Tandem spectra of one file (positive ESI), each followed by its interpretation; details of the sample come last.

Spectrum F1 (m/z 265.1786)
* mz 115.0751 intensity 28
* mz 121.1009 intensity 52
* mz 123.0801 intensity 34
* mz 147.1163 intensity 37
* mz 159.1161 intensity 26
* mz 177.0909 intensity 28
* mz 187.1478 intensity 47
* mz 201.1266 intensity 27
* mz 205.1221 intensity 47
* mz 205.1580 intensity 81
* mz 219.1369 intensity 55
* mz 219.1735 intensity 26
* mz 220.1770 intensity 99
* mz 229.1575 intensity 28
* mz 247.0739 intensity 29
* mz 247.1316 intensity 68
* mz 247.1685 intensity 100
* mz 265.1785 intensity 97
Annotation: Ion formula C16H25O3+; adduct and structure open. (p = 1.00). It comes off at 923 s.
Peaks: 115.0751 C6H11O2+; 121.1009 C9H13+; 123.0801 C8H11O+; 147.1163 C11H15+; 159.1161 C12H15+; 177.0909 C11H13O2+ (C5H12O lost); 187.1478 C14H19+ (C2H6O3 lost); 201.1266 C14H17O+ (C2H8O2 lost); 205.1221 C13H17O2+ (C3H8O lost); 205.1580 C14H21O+ (C2H4O2 lost); 219.1369 C14H19O2+ (C2H6O lost); 219.1735 C15H23O+ (CH2O2 lost); 229.1575 C16H21O+ (2 H2O lost); 247.1685 C16H23O2+ (H2O lost); 265.1785 C16H25O3+ precursor

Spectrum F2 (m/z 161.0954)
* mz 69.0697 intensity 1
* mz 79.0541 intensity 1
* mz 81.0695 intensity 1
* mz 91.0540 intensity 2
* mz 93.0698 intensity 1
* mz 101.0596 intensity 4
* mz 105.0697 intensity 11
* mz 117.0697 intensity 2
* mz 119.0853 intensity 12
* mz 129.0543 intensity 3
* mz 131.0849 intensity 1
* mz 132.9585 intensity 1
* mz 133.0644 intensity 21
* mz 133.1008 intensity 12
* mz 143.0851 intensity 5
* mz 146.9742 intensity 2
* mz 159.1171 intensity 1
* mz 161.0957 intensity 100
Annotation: Ion formula C11H13O+; adduct and structure open. (p = 1.00). It comes off at 924 s.
Peaks: 69.0697 C5H9+ (C6H4O lost); 79.0541 C6H7+ (C5H6O lost); 81.0695 C6H9+ (C5H4O lost); 91.0540 C7H7+ (C4H6O lost); 93.0698 C7H9+ (C4H4O lost); 105.0697 C8H9+ (C3H4O lost); 117.0697 C9H9+ (C2H4O lost); 119.0853 C9H11+ (C2H2O lost); 131.0849 C10H11+ (CH2O lost); 133.0644 C9H9O+ (C2H4 lost); 133.1008 C10H13+ (CO lost); 143.0851 C11H11+ (H2O lost); 161.0957 C11H13O+ precursor

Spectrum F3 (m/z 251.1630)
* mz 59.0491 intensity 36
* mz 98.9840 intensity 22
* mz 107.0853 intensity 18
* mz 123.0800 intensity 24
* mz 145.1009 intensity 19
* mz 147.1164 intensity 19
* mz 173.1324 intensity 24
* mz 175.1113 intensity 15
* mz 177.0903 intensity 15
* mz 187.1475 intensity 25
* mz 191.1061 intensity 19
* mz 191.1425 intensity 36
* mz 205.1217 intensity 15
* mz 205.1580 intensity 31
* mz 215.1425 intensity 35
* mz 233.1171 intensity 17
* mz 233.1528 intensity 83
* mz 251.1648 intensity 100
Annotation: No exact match. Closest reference: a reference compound, CC(C(=O)O)=C1CCC2(C)CCC(=O)C(C)C2C1=O ([M+H]+ 265.1434), shifted by -13.9793 (+H2 -O). (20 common, 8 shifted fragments) Ion C15H23O3+, neutral C15H22O3. The formula is firmer than the structure. It comes off at 925 s.
Peaks: 107.0853 C8H11+; 123.0800 C8H11O+; 145.1009 C11H13+; 147.1164 C11H15+; 173.1324 C13H17+ (C2H6O3 lost); 175.1113 C12H15O+ (C3H8O2 lost); 177.0903 C11H13O2+ (C4H10O lost); 187.1475 C14H19+ (CH2O2 + H2O lost); 191.1061 C12H15O2+ (C3H8O lost); 191.1425 C13H19O+ (C2H4O2 lost); 205.1217 C13H17O2+ (C2H6O lost); 205.1580 C14H21O+ (CH2O2 lost); 215.1425 C15H19O+ (2 H2O lost); 233.1528 C15H21O2+ (H2O lost); 251.1648 C15H23O3+ precursor

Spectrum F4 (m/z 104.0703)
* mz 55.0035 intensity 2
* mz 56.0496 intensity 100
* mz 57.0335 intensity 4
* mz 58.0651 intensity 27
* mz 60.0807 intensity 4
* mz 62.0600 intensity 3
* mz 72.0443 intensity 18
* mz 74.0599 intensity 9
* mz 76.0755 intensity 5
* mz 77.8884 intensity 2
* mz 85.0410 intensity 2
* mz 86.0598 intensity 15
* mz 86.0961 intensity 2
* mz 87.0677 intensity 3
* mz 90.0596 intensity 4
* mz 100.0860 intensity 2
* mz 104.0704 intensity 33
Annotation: Ion formula C4H10NO2+; adduct and structure open. (p = 1.00). It comes off at 925 s.
Peaks: 56.0496 C3H6N+ (CH4O2 lost); 58.0651 C3H8N+ (CH2O2 lost); 72.0443 C3H6NO+ (CH4O lost); 74.0599 C3H8NO+ (CH2O lost); 76.0755 C3H10NO+ (CO lost); 86.0598 C4H8NO+ (H2O lost); 104.0704 C4H10NO2+ precursor

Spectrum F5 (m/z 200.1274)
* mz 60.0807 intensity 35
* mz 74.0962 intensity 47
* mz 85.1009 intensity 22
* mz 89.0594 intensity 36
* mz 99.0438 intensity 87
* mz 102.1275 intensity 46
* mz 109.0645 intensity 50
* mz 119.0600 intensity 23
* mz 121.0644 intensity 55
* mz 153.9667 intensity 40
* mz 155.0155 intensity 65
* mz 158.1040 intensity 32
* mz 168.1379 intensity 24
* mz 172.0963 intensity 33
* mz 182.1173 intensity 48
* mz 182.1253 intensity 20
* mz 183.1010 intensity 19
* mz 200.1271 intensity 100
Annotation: Ion formula C10H18NO3+; adduct and structure open. (p = 0.99). It comes off at 926 s.
Structure candidates for C10H14O3 [M+NH4]+, most likely first: Mephenesin, Cc1ccccc1OCC(O)CO (0.10); something else (0.90)
Peaks: 60.0807 C3H10N+; 74.0962 C4H12N+; 85.1009 C6H13+; 89.0594 C4H9O2+; 99.0438 C5H7O2+; 102.1275 C6H16N+ (C4H2O3 lost); 109.0645 C7H9O+ (C3H9NO2 lost); 121.0644 C8H9O+ (C2H9NO2 lost); 172.0963 C8H14NO3+ (C2H4 lost); 182.1173 C10H16NO2+ (H2O lost); 183.1010 C10H15O3+ (NH3 lost); 200.1271 C10H18NO3+ precursor

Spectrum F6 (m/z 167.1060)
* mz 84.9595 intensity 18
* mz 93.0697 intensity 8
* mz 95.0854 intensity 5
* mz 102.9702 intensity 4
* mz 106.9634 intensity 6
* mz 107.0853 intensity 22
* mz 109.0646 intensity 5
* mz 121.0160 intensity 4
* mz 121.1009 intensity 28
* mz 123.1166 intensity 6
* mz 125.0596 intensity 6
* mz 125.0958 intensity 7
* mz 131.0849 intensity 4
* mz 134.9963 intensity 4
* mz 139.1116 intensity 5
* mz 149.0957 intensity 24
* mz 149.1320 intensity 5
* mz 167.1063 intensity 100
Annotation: Ion formula C10H15O2+; adduct and structure open. (p = 1.00). It comes off at 927 s.
Peaks: 93.0697 C7H9+ (C3H6O2 lost); 95.0854 C7H11+ (C3H4O2 lost); 107.0853 C8H11+ (C2H4O2 lost); 109.0646 C7H9O+ (C3H6O lost); 121.1009 C9H13+ (CH2O2 lost); 123.1166 C9H15+ (CO2 lost); 125.0596 C7H9O2+ (C3H6 lost); 125.0958 C8H13O+ (C2H2O lost); 131.0849 C10H11+ (2 H2O lost); 139.1116 C9H15O+ (CO lost); 149.0957 C10H13O+ (H2O lost); 167.1063 C10H15O2+ precursor

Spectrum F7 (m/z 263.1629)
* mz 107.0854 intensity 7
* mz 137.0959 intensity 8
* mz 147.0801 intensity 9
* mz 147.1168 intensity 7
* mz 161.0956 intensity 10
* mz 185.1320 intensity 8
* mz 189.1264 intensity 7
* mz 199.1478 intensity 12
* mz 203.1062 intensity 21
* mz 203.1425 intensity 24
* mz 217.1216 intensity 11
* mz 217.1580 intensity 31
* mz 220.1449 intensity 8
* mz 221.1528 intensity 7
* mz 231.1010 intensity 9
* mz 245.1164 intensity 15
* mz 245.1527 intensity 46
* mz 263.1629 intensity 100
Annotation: Ion formula C16H23O3+; adduct and structure open. (p = 1.00). It comes off at 927 s.
Peaks: 107.0854 C8H11+; 137.0959 C9H13O+; 147.0801 C10H11O+; 147.1168 C11H15+; 161.0956 C11H13O+; 185.1320 C14H17+ (C2H6O3 lost); 189.1264 C13H17O+ (C3H6O2 lost); 199.1478 C15H19+ (CH2O2 + H2O lost); 203.1062 C13H15O2+ (C3H8O lost); 203.1425 C14H19O+ (C2H4O2 lost); 217.1216 C14H17O2+ (C2H6O lost); 217.1580 C15H21O+ (CH2O2 lost); 220.1449 C14H20O2+•; 221.1528 C14H21O2+ (C2H2O lost); 245.1527 C16H21O2+ (H2O lost); 263.1629 C16H23O3+ precursor

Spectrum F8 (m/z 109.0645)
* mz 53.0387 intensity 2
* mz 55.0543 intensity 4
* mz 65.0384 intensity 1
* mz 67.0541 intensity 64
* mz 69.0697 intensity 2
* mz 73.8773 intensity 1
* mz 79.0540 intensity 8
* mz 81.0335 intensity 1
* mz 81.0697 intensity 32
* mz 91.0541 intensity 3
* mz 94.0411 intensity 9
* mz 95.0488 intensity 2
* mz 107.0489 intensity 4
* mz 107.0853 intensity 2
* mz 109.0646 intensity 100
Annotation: Ion formula C7H9O+; adduct and structure open. (p = 1.00). It comes off at 928 s.
Peaks: 55.0543 C4H7+ (C3H2O lost); 67.0541 C5H7+ (C2H2O lost); 79.0540 C6H7+ (CH2O lost); 81.0697 C6H9+ (CO lost); 91.0541 C7H7+ (H2O lost); 94.0411 C6H6O+•; 109.0646 C7H9O+ precursor

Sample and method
Instrument: Q Exactive HF
Preparation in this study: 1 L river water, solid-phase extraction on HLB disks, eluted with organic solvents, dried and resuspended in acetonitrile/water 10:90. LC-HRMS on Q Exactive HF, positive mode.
Setting: river, Luxembourg monitoring
Material: river surface water
Extract: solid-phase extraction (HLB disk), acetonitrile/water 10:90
Method: LC-HRMS Q Exactive HF, positive mode
Project: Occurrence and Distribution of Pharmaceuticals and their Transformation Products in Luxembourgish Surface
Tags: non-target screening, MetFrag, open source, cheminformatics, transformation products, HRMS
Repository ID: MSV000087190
